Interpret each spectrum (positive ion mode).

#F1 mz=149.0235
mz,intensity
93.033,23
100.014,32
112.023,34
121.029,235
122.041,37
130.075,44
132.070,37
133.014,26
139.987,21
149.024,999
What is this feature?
The ion is C8H5O3+. It comes off at 3.8 min.
Annotated peaks: 149.024 = C8H5O3+ precursor; 121.029 = C7H5O2+ (loss of CO); 93.033 = C6H5O+ (loss of C2O2)

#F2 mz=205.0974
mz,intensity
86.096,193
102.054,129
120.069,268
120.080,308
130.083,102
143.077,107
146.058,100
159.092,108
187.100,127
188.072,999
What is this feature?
The ion is C11H13N2O2+. It comes off at 1.7 min.
Annotated peaks: 188.072 = C11H10NO2+ (loss of NH3); 159.092 = C10H11N2+ (loss of CH2O2); 120.080 = C8H10N+ (loss of C3H3NO2); 120.069 = C7H8N2+•; 102.054 = C4H8NO2+

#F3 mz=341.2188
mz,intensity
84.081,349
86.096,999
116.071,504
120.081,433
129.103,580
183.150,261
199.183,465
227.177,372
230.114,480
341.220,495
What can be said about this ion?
The ion is C16H29N4O4+. This ion alone may not settle the call. It comes off at 2.5 min.
Annotated peaks: 341.220 = C16H29N4O4+ precursor; 230.114 = C9H16N3O4+; 227.177 = C12H23N2O2+; 183.150 = C10H19N2O+; 129.103 = C6H13N2O+; 120.081 = C8H10N+; 116.071 = C5H10NO2+; 86.096 = C5H12N+; 84.081 = C5H10N+

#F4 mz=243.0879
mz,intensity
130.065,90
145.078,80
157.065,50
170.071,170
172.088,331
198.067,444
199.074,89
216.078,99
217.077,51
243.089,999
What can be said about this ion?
Formula C12H10N4O2, ion [M+H]+. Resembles lumichrome (Cc1cc2nc3nc(O)nc(O)c3nc2cc1C) but not peak for peak; possibly an isomer. It comes off at 2.8 min.
Annotated peaks: 243.089 = C12H11N4O2+ precursor; 216.078 = C11H10N3O2+ (loss of HCN); 199.074 = C11H9N3O+•; 198.067 = C11H8N3O+ (loss of CH3NO); 172.088 = C10H10N3+ (loss of C2HNO2); 170.071 = C10H8N3+ (loss of C2H3NO2); 130.065 = C9H8N+

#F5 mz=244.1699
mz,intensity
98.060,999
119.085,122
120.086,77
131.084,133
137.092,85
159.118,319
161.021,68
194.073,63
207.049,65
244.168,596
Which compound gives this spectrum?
The ion is C16H22NO+. It comes off at 4.0 min.
Annotated peaks: 244.168 = C16H22NO+ precursor; 159.118 = C12H15+ (loss of C4H7NO); 119.085 = C9H11+; 98.060 = C5H8NO+

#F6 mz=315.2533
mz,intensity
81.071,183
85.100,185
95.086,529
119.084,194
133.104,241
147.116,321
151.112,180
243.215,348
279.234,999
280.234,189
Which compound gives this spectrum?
The ion is C18H35O4+. It comes off at 4.2 min.
Annotated peaks: 279.234 = C18H31O2+ (loss of 2 H2O); 151.112 = C10H15O+; 147.116 = C11H15+; 95.086 = C7H11+; 81.071 = C6H9+

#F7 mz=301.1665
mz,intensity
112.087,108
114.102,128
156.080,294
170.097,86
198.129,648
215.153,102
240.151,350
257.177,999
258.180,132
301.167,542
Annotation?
Tentative composition C16H21N4O2+. It comes off at 2.8 min.
Annotated peaks: 301.167 = C16H21N4O2+ precursor; 257.177 = C15H21N4+ (loss of CO2); 240.151 = C15H18N3+ (loss of CH3NO2); 198.129 = C14H16N+; 170.097 = C12H12N+; 156.080 = C11H10N+; 114.102 = C5H12N3+; 112.087 = C5H10N3+

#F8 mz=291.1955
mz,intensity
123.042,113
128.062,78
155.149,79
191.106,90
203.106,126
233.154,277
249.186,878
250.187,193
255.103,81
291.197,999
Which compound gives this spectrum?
The ion is C18H27O3+. It comes off at 4.7 min.
Annotated peaks: 291.197 = C18H27O3+ precursor; 249.186 = C16H25O2+ (loss of C2H2O); 233.154 = C15H21O2+ (loss of C3H6O); 203.106 = C13H15O2+ (loss of C5H12O)

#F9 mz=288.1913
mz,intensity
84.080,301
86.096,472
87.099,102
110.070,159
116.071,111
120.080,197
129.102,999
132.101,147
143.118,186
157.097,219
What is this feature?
Ion C13H26N3O4+, likely [M+H]+ of C13H25N3O4; structure open. It comes off at 2.4 min.
Annotated peaks: 157.097 = C7H13N2O2+; 143.118 = C7H15N2O+; 129.102 = C6H13N2O+; 120.080 = C8H10N+; 116.071 = C5H10NO2+; 86.096 = C5H12N+; 84.080 = C5H10N+
Ranked candidates for C13H25N3O4 [M+H]+: Gly-Val-Ile, CCC(C)C(NC(=O)C(NC(=O)CN)C(C)C)C(=O)O (0.06); Gly-Val-Leu, CC(C)CC(NC(=O)C(NC(=O)CN)C(C)C)C(=O)O (0.04); none of these (0.90)

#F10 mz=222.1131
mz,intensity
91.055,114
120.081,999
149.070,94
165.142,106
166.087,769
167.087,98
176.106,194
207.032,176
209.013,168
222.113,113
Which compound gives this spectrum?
Ion C12H16NO3+, likely [M+H]+ of C12H15NO3; structure open. It comes off at 2.8 min.
Annotated peaks: 222.113 = C12H16NO3+ precursor; 166.087 = C9H12NO2+ (loss of C3H4O); 120.081 = C8H10N+; 91.055 = C7H7+
Ranked candidates for C12H15NO3 [M+H]+: 3-phenyl-2-(propanoylamino)propanoic acid, CCC(=O)NC(Cc1ccccc1)C(=O)O (0.41); none of these (0.59)

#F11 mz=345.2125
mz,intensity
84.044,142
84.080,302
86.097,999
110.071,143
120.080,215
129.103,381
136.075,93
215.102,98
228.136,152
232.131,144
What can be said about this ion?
Ion C15H29N4O5+, likely [M+H]+ of C15H28N4O5; structure open. It comes off at 2.4 min.
Annotated peaks: 228.136 = C10H18N3O3+; 215.102 = C9H15N2O4+; 129.103 = C6H13N2O+; 120.080 = C8H10N+; 110.071 = C5H8N3+; 86.097 = C5H12N+; 84.080 = C5H10N+; 84.044 = C4H6NO+

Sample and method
Organism or sample type: Eggerthella lenta
Mass spectrometer: maXis
Preparation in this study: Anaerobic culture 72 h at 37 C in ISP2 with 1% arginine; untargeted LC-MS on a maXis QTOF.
Time: 72 h
Strain: RC46F
Setting: anaerobic, 37 C
Method: maXis
Medium: ISP2 with 1% arginine
Study: UCSF E lenta cultures of 30 isolates
Tags: culture
Accession: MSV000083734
